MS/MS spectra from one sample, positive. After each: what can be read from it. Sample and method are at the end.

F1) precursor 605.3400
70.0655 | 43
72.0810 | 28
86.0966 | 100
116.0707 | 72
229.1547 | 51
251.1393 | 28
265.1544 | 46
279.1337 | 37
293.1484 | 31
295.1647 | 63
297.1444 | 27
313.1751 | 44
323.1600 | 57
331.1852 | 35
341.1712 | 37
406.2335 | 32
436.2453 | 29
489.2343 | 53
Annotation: Ion C27H49N4O11+, likely [M+H]+ of C27H48N4O11; structure open. Class: Carboxylic acids and derivatives. Estimated probability 0.91. Elutes at 2.3 min.
Fragment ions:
m/z 436.2453 C24H36O7+•
m/z 341.1712 C16H25N2O6+
m/z 331.1852 C15H27N2O6+
m/z 323.1600 C16H23N2O5+
m/z 313.1751 C15H25N2O5+
m/z 297.1444 C14H21N2O5+
m/z 295.1647 C15H23N2O4+
m/z 293.1484 C15H21N2O4+
m/z 279.1337 C14H19N2O4+
m/z 265.1544 C14H21N2O3+
m/z 251.1393 C13H19N2O3+
m/z 229.1547 C11H21N2O3+
m/z 116.0707 C5H10NO2+
m/z 86.0966 C5H12N+
m/z 72.0810 C4H10N+
m/z 70.0655 C4H8N+

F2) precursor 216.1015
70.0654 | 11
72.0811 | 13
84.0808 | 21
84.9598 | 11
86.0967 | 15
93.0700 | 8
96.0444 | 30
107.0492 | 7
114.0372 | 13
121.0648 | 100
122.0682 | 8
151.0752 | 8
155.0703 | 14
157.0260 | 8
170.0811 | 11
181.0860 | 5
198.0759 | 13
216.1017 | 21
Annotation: Composition C13H14NO2+; not identified further. Estimated probability 1.00. Elutes at 0.7 min.
Fragment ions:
m/z 216.1017 precursor
m/z 151.0752 C9H11O2+ (loss of C4H3N)
m/z 121.0648 C8H9O+ (loss of C5H5NO)
m/z 107.0492 C7H7O+
m/z 96.0444 C5H6NO+
m/z 93.0700 C7H9+
m/z 84.0808 C5H10N+
m/z 70.0654 C4H8N+

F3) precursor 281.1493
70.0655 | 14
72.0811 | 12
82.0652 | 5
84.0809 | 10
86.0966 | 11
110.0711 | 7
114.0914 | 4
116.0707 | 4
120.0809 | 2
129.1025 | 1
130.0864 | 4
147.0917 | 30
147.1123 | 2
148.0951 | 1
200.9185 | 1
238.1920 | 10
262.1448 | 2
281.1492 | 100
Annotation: Composition C14H21N2O4+; not identified further. Estimated probability 0.95. Elutes at 1.4 min.
Fragment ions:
m/z 281.1492 precursor
m/z 147.1123 C6H15N2O2+
m/z 147.0917 C9H11N2+
m/z 130.0864 C6H12NO2+
m/z 129.1025 C6H13N2O+
m/z 120.0809 C8H10N+
m/z 116.0707 C5H10NO2+
m/z 114.0914 C6H12NO+
m/z 86.0966 C5H12N+
m/z 84.0809 C5H10N+
m/z 82.0652 C5H8N+
m/z 72.0811 C4H10N+
m/z 70.0655 C4H8N+

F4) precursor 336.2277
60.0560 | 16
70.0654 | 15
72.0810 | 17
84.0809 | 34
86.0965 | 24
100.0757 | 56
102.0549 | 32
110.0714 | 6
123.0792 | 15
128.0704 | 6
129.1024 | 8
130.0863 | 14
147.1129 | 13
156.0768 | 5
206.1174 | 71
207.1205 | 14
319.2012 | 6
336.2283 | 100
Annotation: Ion C18H30N3O3+, likely [M+H]+ of C18H29N3O3; structure open. Estimated probability 0.85. Elutes at 1.2 min.
Fragment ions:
m/z 336.2283 precursor
m/z 319.2012 C18H27N2O3+ (loss of NH3)
m/z 206.1174 C12H16NO2+
m/z 156.0768 C6H10N3O2+
m/z 147.1129 C6H15N2O2+
m/z 130.0863 C6H12NO2+
m/z 129.1024 C6H13N2O+
m/z 128.0704 C6H10NO2+
m/z 123.0792 C6H9N3+•
m/z 110.0714 C5H8N3+
m/z 102.0549 C4H8NO2+
m/z 100.0757 C5H10NO+
m/z 86.0965 C5H12N+
m/z 84.0809 C5H10N+
m/z 72.0810 C4H10N+
m/z 70.0654 C4H8N+
Ranked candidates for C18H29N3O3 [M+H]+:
CC(=O)NCCCNCCCCNC(=O)CCc1ccc(O)cc1 (in silico) 0.09
CC(=O)NCCCCNCCCNC(=O)CCc1ccc(O)cc1 (in silico) 0.07
something else 0.84

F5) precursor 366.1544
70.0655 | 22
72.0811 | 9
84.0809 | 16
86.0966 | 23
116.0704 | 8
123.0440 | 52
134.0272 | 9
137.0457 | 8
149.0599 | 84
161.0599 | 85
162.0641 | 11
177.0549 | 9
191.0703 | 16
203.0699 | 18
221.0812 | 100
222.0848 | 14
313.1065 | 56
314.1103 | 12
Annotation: Composition C18H24NO7+; not identified further. Estimated probability 1.00. Elutes at 2.3 min.
Fragment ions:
m/z 313.1065 C18H17O5+ (loss of 2 H2O + NH3)
m/z 221.0812 C12H13O4+
m/z 203.0699 C12H11O3+
m/z 191.0703 C11H11O3+
m/z 177.0549 C10H9O3+
m/z 161.0599 C10H9O2+
m/z 149.0599 C9H9O2+
m/z 123.0440 C7H7O2+

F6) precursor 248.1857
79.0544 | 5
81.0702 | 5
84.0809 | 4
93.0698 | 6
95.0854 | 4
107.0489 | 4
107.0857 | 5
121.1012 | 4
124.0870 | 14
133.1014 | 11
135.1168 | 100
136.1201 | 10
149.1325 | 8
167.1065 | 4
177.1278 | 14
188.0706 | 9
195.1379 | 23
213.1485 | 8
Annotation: Ion C12H26NO4+, likely [M+NH4]+ of C12H22O4; structure open. Estimated probability 0.97. Elutes at 2.2 min.
Fragment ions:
m/z 213.1485 C12H21O3+ (loss of H2O + NH3)
m/z 195.1379 C12H19O2+ (loss of 2 H2O + NH3)
m/z 177.1278 C12H17O+ (loss of H9NO3)
m/z 149.1325 C11H17+ (loss of CH9NO4)
m/z 135.1168 C10H15+
m/z 133.1014 C10H13+
m/z 107.0857 C8H11+
m/z 93.0698 C7H9+
m/z 81.0702 C6H9+
m/z 79.0544 C6H7+

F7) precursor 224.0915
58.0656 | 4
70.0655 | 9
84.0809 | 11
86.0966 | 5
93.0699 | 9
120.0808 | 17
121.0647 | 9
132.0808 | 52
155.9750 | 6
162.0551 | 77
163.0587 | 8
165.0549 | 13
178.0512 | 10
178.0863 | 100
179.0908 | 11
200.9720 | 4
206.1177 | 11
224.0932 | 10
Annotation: Composition C11H14NO4+; not identified further. Class: Carboxylic acids and derivatives. Estimated probability 1.00. Elutes at 0.6 min.
Fragment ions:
m/z 224.0932 precursor
m/z 178.0863 C10H12NO2+ (loss of CH2O2)
m/z 165.0549 C9H9O3+ (loss of C2H5NO)
m/z 162.0551 C9H8NO2+ (loss of C2H6O2)
m/z 132.0808 C9H10N+ (loss of C2H4O4)
m/z 121.0647 C8H9O+
m/z 120.0808 C8H10N+
m/z 93.0699 C7H9+
m/z 84.0809 C5H10N+
m/z 70.0655 C4H8N+
m/z 58.0656 C3H8N+

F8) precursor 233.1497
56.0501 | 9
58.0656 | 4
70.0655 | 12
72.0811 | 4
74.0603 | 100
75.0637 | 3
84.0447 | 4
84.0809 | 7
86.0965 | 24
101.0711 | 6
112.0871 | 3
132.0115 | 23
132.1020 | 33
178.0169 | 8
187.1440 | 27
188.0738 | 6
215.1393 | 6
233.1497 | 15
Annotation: Composition C10H21N2O4+; not identified further. Class: Carboxylic acids and derivatives. Estimated probability 1.00. Elutes at 0.6 min.
Fragment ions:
m/z 233.1497 precursor
m/z 215.1393 C10H19N2O3+ (loss of H2O)
m/z 187.1440 C9H19N2O2+ (loss of CH2O2)
m/z 132.1020 C6H14NO2+
m/z 101.0711 C4H9N2O+
m/z 86.0965 C5H12N+
m/z 84.0809 C5H10N+
m/z 84.0447 C4H6NO+
m/z 74.0603 C3H8NO+
m/z 70.0655 C4H8N+
m/z 56.0501 C3H6N+

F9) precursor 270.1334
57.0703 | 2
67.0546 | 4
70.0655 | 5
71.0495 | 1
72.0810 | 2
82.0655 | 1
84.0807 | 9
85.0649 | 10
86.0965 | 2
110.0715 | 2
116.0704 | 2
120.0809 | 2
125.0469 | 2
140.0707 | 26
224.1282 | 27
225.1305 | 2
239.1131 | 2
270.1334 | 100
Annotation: Ion C13H20NO5+, likely [M+H]+ of C13H19NO5; structure open. Estimated probability 0.89. Elutes at 0.9 min.
Fragment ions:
m/z 270.1334 precursor
m/z 224.1282 C12H18NO3+ (loss of CH2O2)
m/z 140.0707 C7H10NO2+
m/z 120.0809 C8H10N+
m/z 116.0704 C5H10NO2+
m/z 86.0965 C5H12N+
m/z 85.0649 C5H9O+
m/z 84.0807 C5H10N+
m/z 82.0655 C5H8N+
m/z 72.0810 C4H10N+
m/z 71.0495 C4H7O+
m/z 70.0655 C4H8N+
m/z 67.0546 C5H7+
m/z 57.0703 C4H9+

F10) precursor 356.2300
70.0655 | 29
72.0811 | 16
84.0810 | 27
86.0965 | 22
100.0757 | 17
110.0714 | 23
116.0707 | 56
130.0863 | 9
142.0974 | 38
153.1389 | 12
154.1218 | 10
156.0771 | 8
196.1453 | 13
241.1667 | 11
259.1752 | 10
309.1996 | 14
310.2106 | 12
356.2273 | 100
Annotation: Ion C16H30N5O4+, likely [M+H]+ of C16H29N5O4; structure open. Class: Carboxylic acids and derivatives. Estimated probability 0.97. Elutes at 1.8 min.
Fragment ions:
m/z 356.2273 precursor
m/z 259.1752 C11H23N4O3+ (loss of C5H7NO)
m/z 241.1667 C11H21N4O2+
m/z 196.1453 C10H18N3O+
m/z 156.0771 C6H10N3O2+
m/z 154.1218 C9H16NO+
m/z 153.1389 C9H17N2+
m/z 142.0974 C6H12N3O+
m/z 130.0863 C6H12NO2+
m/z 116.0707 C5H10NO2+
m/z 110.0714 C5H8N3+
m/z 100.0757 C5H10NO+
m/z 86.0965 C5H12N+
m/z 84.0810 C5H10N+
m/z 72.0811 C4H10N+
m/z 70.0655 C4H8N+
Ranked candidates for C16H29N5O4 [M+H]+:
CC(C)C(NC(=O)CCCCN=C(N)N)C(=O)N1CCCC1C(=O)O (in silico) 0.13
something else 0.87

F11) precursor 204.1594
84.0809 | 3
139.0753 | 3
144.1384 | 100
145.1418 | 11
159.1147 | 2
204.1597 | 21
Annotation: Ion C10H22NO3+, likely [M+H]+ of C10H21NO3; structure open. Class: Carboxylic acids and derivatives. Estimated probability 0.98. Elutes at 1.6 min.
Fragment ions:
m/z 204.1597 precursor
m/z 144.1384 C8H18NO+ (loss of C2H4O2)
Ranked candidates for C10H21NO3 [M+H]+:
CCCCCC(CC(=O)O)NCCO (in silico) 0.16
3-(6-hydroxyhexylamino)butanoic acid, CC(CC(=O)O)NCCCCCCO 0.03
something else 0.81

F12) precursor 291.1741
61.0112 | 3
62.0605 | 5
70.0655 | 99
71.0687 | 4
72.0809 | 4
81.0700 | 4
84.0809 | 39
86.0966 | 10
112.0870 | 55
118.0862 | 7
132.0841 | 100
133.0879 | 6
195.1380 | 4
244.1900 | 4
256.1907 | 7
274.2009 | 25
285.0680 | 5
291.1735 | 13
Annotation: Ion C13H27N2O3S+, likely [M+H]+ of C13H26N2O3S; structure open. Class: Carboxylic acids and derivatives. Estimated probability 0.95. Elutes at 1.8 min.
Fragment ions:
m/z 291.1735 precursor
m/z 132.0841 C6H14NS+
m/z 118.0862 C5H12NO2+
m/z 86.0966 C5H12N+
m/z 84.0809 C5H10N+
m/z 70.0655 C4H8N+
m/z 62.0605 C2H8NO+

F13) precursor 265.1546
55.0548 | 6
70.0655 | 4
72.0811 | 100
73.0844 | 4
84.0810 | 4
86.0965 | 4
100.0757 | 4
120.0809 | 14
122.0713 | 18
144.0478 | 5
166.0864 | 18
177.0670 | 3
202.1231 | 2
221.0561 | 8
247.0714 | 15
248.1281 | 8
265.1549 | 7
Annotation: Tentative: Valylphenylalanine (C14H20N2O3, [M+H]+), CC(C)C(N)C(O)=NC(Cc1ccccc1)C(=O)O, or a close isomer. Belongs to Organic acids and derivatives / Carboxylic acids and derivatives. Elutes at 1.6 min.
Fragment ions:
m/z 265.1549 precursor
m/z 166.0864 C9H12NO2+ (loss of C5H9NO)
m/z 120.0809 C8H10N+
m/z 100.0757 C5H10NO+
m/z 86.0965 C5H12N+
m/z 84.0810 C5H10N+
m/z 72.0811 C4H10N+
m/z 70.0655 C4H8N+
m/z 55.0548 C4H7+

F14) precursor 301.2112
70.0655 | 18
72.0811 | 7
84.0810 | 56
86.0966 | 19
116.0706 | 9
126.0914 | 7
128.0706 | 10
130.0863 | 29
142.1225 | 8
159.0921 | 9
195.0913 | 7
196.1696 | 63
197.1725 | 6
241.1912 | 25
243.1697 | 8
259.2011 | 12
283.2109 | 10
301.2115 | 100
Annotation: Ion C15H29N2O4+, likely [M+H]+ of C15H28N2O4; structure open. Class: Carboxylic acids and derivatives. Estimated probability 0.97. Elutes at 2.0 min.
Fragment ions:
m/z 301.2115 precursor
m/z 259.2011 C13H27N2O3+ (loss of C2H2O)
m/z 243.1697 C12H23N2O3+ (loss of C3H6O)
m/z 241.1912 C13H25N2O2+ (loss of C2H4O2)
m/z 196.1696 C12H22NO+
m/z 159.0921 C10H11N2+
m/z 142.1225 C8H16NO+
m/z 130.0863 C6H12NO2+
m/z 128.0706 C6H10NO2+
m/z 126.0914 C7H12NO+
m/z 116.0706 C5H10NO2+
m/z 86.0966 C5H12N+
m/z 84.0810 C5H10N+
m/z 72.0811 C4H10N+
m/z 70.0655 C4H8N+
Ranked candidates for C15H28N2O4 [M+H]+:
CCCCCCC(=O)NCCCCC(NC(C)=O)C(=O)O (in silico) 0.15
CC(=O)CCCCCNCCCCC(NC(C)=O)C(=O)O (in silico) 0.03
something else 0.82

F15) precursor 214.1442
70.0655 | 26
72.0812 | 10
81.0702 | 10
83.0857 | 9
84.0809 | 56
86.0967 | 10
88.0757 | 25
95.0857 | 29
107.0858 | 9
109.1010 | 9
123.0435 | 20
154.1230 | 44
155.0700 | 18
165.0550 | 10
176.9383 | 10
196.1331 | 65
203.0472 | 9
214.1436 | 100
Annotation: Composition C11H20NO3+; not identified further. Estimated probability 1.00. Elutes at 2.1 min.
Fragment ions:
m/z 214.1436 precursor
m/z 196.1331 C11H18NO2+ (loss of H2O)
m/z 155.0700 C8H11O3+ (loss of C3H9N)
m/z 154.1230 C9H16NO+ (loss of C2H4O2)
m/z 109.1010 C8H13+
m/z 107.0858 C8H11+
m/z 95.0857 C7H11+
m/z 88.0757 C4H10NO+
m/z 86.0967 C5H12N+
m/z 84.0809 C5H10N+
m/z 83.0857 C6H11+
m/z 81.0702 C6H9+
m/z 72.0812 C4H10N+
m/z 70.0655 C4H8N+

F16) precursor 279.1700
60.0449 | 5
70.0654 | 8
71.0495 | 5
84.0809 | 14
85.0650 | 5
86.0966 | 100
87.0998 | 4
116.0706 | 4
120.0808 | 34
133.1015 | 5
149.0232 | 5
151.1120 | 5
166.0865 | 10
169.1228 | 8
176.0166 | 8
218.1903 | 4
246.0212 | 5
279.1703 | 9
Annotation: [M+H]+ of C15H22N2O3. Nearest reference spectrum H-Leu-Phe-OH, N(C(=O)C(N)CC(C)C)C(Cc1ccccc1)C(=O)O; the fit is partial, so an isomer is as likely. Compound class: Carboxylic acids and derivatives. Elutes at 2.3 min.
Fragment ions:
m/z 279.1703 precursor
m/z 166.0865 C9H12NO2+
m/z 149.0232 C8H5O3+
m/z 120.0808 C8H10N+
m/z 116.0706 C5H10NO2+
m/z 86.0966 C5H12N+
m/z 84.0809 C5H10N+
m/z 70.0654 C4H8N+
m/z 60.0449 C2H6NO+

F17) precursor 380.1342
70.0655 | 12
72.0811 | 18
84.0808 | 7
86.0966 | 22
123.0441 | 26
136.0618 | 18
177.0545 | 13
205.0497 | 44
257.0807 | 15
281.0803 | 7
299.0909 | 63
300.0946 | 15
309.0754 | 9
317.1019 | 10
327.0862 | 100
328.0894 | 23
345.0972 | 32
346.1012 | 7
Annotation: Composition C18H22NO8+; not identified further. Estimated probability 0.97. Elutes at 2.3 min.
Fragment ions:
m/z 345.0972 C18H17O7+ (loss of H2O + NH3)
m/z 327.0862 C18H15O6+ (loss of 2 H2O + NH3)
m/z 317.1019 C17H17O6+ (loss of CH5NO2)
m/z 309.0754 C18H13O5+ (loss of H9NO3)
m/z 299.0909 C17H15O5+ (loss of CH7NO3)
m/z 281.0803 C17H13O4+ (loss of CH9NO4)
m/z 257.0807 C15H13O4+
m/z 205.0497 C11H9O4+
m/z 177.0545 C10H9O3+
m/z 123.0441 C7H7O2+

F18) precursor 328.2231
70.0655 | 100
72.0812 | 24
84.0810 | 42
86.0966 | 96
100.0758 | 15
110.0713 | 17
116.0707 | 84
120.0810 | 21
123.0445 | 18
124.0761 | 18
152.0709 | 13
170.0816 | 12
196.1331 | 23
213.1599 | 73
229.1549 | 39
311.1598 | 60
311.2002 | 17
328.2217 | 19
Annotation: Ion C16H30N3O4+, likely [M+H]+ of C16H29N3O4; structure open. Estimated probability 0.80. Elutes at 2.0 min.
Fragment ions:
m/z 328.2217 precursor
m/z 229.1549 C11H21N2O3+ (loss of C5H9NO)
m/z 213.1599 C11H21N2O2+
m/z 196.1331 C11H18NO2+
m/z 170.0816 C8H12NO3+
m/z 152.0709 C8H10NO2+
m/z 124.0761 C7H10NO+
m/z 123.0445 C7H7O2+
m/z 120.0810 C8H10N+
m/z 116.0707 C5H10NO2+
m/z 110.0713 C5H8N3+
m/z 100.0758 C5H10NO+
m/z 86.0966 C5H12N+
m/z 84.0810 C5H10N+
m/z 72.0812 C4H10N+
m/z 70.0655 C4H8N+
Ranked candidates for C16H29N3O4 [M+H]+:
Leu-Val-Pro, CC(C)CC(N)C(=O)NC(C(=O)N1CCCC1C(=O)O)C(C)C 0.06
Ile-Val-Pro, CCC(C)C(N)C(=O)NC(C(=O)N1CCCC1C(=O)O)C(C)C 0.05
something else 0.89

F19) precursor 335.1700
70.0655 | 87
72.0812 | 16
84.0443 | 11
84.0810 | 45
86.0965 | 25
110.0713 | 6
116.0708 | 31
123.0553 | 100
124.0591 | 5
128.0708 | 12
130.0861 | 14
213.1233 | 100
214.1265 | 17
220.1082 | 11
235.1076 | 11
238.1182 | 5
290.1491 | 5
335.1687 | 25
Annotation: Ion C16H23N4O4+, likely [M+H]+ of C16H22N4O4; structure open. Class: Carboxylic acids and derivatives. Estimated probability 0.93. Elutes at 0.7 min.
Fragment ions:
m/z 335.1687 precursor
m/z 290.1491 C15H20N3O3+ (loss of CH3NO)
m/z 238.1182 C11H16N3O3+ (loss of C5H7NO)
m/z 235.1076 C12H15N2O3+
m/z 220.1082 C11H14N3O2+
m/z 213.1233 C10H17N2O3+
m/z 130.0861 C6H12NO2+
m/z 128.0708 C6H10NO2+
m/z 123.0553 C6H7N2O+
m/z 116.0708 C5H10NO2+
m/z 110.0713 C5H8N3+
m/z 86.0965 C5H12N+
m/z 84.0810 C5H10N+
m/z 84.0443 C4H6NO+
m/z 72.0812 C4H10N+
m/z 70.0655 C4H8N+
Ranked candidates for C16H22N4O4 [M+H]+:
O=C(O)C1CCCN1C(=O)C1CCCN1C(=O)CCc1cnc[nH]1 (in silico) 0.22
something else 0.78

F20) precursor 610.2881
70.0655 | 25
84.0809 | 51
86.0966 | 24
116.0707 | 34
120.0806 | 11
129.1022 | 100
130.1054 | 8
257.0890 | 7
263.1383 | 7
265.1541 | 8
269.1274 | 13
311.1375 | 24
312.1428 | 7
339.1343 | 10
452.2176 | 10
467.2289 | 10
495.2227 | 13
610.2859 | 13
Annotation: Ion C31H40N5O8+, likely [M+H]+ of C31H39N5O8; structure open. Class: Carboxylic acids and derivatives. Estimated probability 0.96. Elutes at 2.4 min.
Fragment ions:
m/z 610.2859 precursor
m/z 495.2227 C26H31N4O6+
m/z 467.2289 C25H31N4O5+
m/z 452.2176 C25H30N3O5+
m/z 339.1343 C19H19N2O4+
m/z 265.1541 C14H21N2O3+
m/z 263.1383 C14H19N2O3+
m/z 257.0890 C9H13N4O5+
m/z 129.1022 C6H13N2O+
m/z 120.0806 C8H10N+
m/z 116.0707 C5H10NO2+
m/z 86.0966 C5H12N+
m/z 84.0809 C5H10N+
m/z 70.0655 C4H8N+

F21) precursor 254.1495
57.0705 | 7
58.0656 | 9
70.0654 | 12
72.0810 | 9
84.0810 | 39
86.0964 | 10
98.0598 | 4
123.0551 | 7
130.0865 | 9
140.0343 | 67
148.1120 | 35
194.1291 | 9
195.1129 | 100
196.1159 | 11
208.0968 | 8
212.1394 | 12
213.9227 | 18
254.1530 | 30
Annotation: Tentative composition C12H20N3O3+. Estimated probability 0.52. Elutes at 0.7 min.
Fragment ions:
m/z 254.1530 precursor
m/z 212.1394 C10H18N3O2+ (loss of C2H2O)
m/z 208.0968 C11H14NO3+ (loss of CH6N2)
m/z 195.1129 C10H15N2O2+ (loss of C2H5NO)
m/z 194.1291 C10H16N3O+ (loss of C2H4O2)
m/z 148.1120 C10H14N+
m/z 140.0343 C6H6NO3+
m/z 130.0865 C6H12NO2+
m/z 123.0551 C6H7N2O+
m/z 98.0598 C5H8NO+
m/z 86.0964 C5H12N+
m/z 84.0810 C5H10N+
m/z 72.0810 C4H10N+
m/z 70.0654 C4H8N+
m/z 58.0656 C3H8N+
m/z 57.0705 C4H9+

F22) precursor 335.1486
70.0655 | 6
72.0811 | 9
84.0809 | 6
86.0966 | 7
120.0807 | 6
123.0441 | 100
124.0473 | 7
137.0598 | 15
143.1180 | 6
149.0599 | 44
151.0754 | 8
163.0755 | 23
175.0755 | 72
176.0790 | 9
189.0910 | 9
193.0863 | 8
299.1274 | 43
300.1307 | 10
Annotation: Ion C18H23O6+, likely [M+H]+ of C18H22O6; structure open. Estimated probability 0.95. Elutes at 2.0 min.
Fragment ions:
m/z 299.1274 C18H19O4+ (loss of 2 H2O)
m/z 193.0863 C11H13O3+
m/z 189.0910 C12H13O2+
m/z 175.0755 C11H11O2+
m/z 163.0755 C10H11O2+
m/z 151.0754 C9H11O2+
m/z 149.0599 C9H9O2+
m/z 137.0598 C8H9O2+
m/z 123.0441 C7H7O2+

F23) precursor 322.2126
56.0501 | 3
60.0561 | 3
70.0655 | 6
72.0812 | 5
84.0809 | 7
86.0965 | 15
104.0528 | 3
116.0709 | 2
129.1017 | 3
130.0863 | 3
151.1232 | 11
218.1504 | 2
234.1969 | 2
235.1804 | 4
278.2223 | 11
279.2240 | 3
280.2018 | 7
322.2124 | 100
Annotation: Ion C17H28N3O3+, likely [M+H]+ of C17H27N3O3; structure open. Estimated probability 0.73. Elutes at 1.5 min.
Fragment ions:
m/z 322.2124 precursor
m/z 280.2018 C15H26N3O2+ (loss of C2H2O)
m/z 278.2223 C16H28N3O+ (loss of CO2)
m/z 235.1804 C14H23N2O+ (loss of C3H5NO2)
m/z 234.1969 C14H24N3+ (loss of C3H4O3)
m/z 218.1504 C9H20N3O3+
m/z 151.1232 C9H15N2+
m/z 130.0863 C6H12NO2+
m/z 129.1017 C6H13N2O+
m/z 116.0709 C5H10NO2+
m/z 86.0965 C5H12N+
m/z 84.0809 C5H10N+
m/z 72.0812 C4H10N+
m/z 70.0655 C4H8N+
m/z 56.0501 C3H6N+

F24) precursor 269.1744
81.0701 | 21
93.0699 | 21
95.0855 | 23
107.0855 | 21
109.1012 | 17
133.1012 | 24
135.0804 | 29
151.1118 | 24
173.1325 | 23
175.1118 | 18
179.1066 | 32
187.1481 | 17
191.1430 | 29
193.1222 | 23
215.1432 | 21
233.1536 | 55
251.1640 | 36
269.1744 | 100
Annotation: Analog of Verrucarol (CC1=CC2OC3CC(O)C(C)(C2(CO)CC1)C31CO1); mass difference +2.0157, +H2. So [M+H]+ of C15H24O4. The formula is firmer than the structure. Elutes at 1.9 min.
Fragment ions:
m/z 269.1744 precursor
m/z 251.1640 C15H23O3+ (loss of H2O)
m/z 233.1536 C15H21O2+ (loss of 2 H2O)
m/z 215.1432 C15H19O+ (loss of 3 H2O)
m/z 191.1430 C13H19O+ (loss of C2H6O3)
m/z 187.1481 C14H19+ (loss of CH6O4)
m/z 175.1118 C12H15O+ (loss of C3H10O3)
m/z 173.1325 C13H17+ (loss of C2H8O4)
m/z 135.0804 C9H11O+
m/z 133.1012 C10H13+
m/z 109.1012 C8H13+
m/z 107.0855 C8H11+
m/z 95.0855 C7H11+
m/z 93.0699 C7H9+
m/z 81.0701 C6H9+

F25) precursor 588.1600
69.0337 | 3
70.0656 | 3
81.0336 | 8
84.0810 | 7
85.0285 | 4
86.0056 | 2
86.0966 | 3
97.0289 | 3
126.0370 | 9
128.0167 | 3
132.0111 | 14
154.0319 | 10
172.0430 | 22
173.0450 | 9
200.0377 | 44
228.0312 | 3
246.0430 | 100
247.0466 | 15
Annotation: Unknown. Elutes at 0.6 min.

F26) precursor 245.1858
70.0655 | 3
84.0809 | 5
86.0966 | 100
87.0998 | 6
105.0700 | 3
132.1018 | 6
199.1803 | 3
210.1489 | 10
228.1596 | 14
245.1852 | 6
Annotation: Ion C12H25N2O3+, likely [M+H]+ of C12H24N2O3; structure open. Class: Carboxylic acids and derivatives. Estimated probability 0.89. Elutes at 1.7 min.
Fragment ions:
m/z 245.1852 precursor
m/z 228.1596 C12H22NO3+ (loss of NH3)
m/z 210.1489 C12H20NO2+ (loss of H2O + NH3)
m/z 132.1018 C6H14NO2+
m/z 86.0966 C5H12N+
m/z 84.0809 C5H10N+
Ranked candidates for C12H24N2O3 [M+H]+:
H-Leu-Ile-OH, CCC(C)C(NC(=O)C(N)CC(C)C)C(=O)O 0.07
Leucylleucine, CC(C)CC(N)C(=O)NC(CC(C)C)C(=O)O 0.05
something else 0.88

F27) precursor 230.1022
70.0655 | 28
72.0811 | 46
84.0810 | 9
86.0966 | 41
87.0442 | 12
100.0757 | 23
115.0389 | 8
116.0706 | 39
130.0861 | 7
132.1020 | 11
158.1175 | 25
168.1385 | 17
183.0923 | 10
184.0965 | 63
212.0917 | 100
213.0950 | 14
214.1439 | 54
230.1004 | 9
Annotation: Ion C10H16NO5+, likely [M+H]+ of C10H15NO5; structure open. Class: Carboxylic acids and derivatives. Estimated probability 0.91. Elutes at 1.2 min.
Fragment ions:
m/z 230.1004 precursor
m/z 212.0917 C10H14NO4+ (loss of H2O)
m/z 184.0965 C9H14NO3+ (loss of CH2O2)
m/z 158.1175 C8H16NO2+ (loss of C2O3)
m/z 132.1020 C6H14NO2+ (loss of C4H2O3)
m/z 130.0861 C6H12NO2+
m/z 116.0706 C5H10NO2+
m/z 115.0389 C5H7O3+
m/z 100.0757 C5H10NO+
m/z 87.0442 C4H7O2+
m/z 86.0966 C5H12N+
m/z 84.0810 C5H10N+
m/z 72.0811 C4H10N+
m/z 70.0655 C4H8N+
Ranked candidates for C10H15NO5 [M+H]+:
1-(4-carboxybutanoyl)pyrrolidine-2-carboxylic acid, O=C(O)CCCC(=O)N1CCCC1C(=O)O 0.12
CC(CC(=O)O)C(=O)N1CCCC1C(=O)O 0.04
something else 0.84

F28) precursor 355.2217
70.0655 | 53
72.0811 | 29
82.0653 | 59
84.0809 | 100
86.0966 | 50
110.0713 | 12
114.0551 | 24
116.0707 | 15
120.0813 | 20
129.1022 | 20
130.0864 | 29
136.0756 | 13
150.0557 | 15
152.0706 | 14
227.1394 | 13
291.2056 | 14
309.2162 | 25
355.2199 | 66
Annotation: Unassigned. Elutes at 2.1 min.

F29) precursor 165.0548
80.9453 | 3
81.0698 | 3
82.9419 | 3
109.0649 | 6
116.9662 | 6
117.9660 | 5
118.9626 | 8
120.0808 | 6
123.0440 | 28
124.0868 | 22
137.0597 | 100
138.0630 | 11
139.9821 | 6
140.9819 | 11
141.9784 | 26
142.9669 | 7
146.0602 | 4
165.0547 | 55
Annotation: Composition C9H9O3+; not identified further. Estimated probability 1.00. Elutes at 1.2 min.
Fragment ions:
m/z 165.0547 precursor
m/z 137.0597 C8H9O2+ (loss of CO)
m/z 123.0440 C7H7O2+ (loss of C2H2O)
m/z 109.0649 C7H9O+ (loss of C2O2)

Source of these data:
Organism or sample type: Mus musculus
Acquired on: Q Exactive
Preparation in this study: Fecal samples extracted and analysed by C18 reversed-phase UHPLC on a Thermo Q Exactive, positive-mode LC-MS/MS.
Run details: time: day 2 of sleep disruption; latitude and longitude as deposited: 42.06 N, 87.67 W; material: feces; treatment: control (no sleep disruption); medium: regular chow diet; method: C18 RP UHPLC, Q Exactive, positive mode; strain: C57BL/6N
Dataset: ONR MouseStudy
Repository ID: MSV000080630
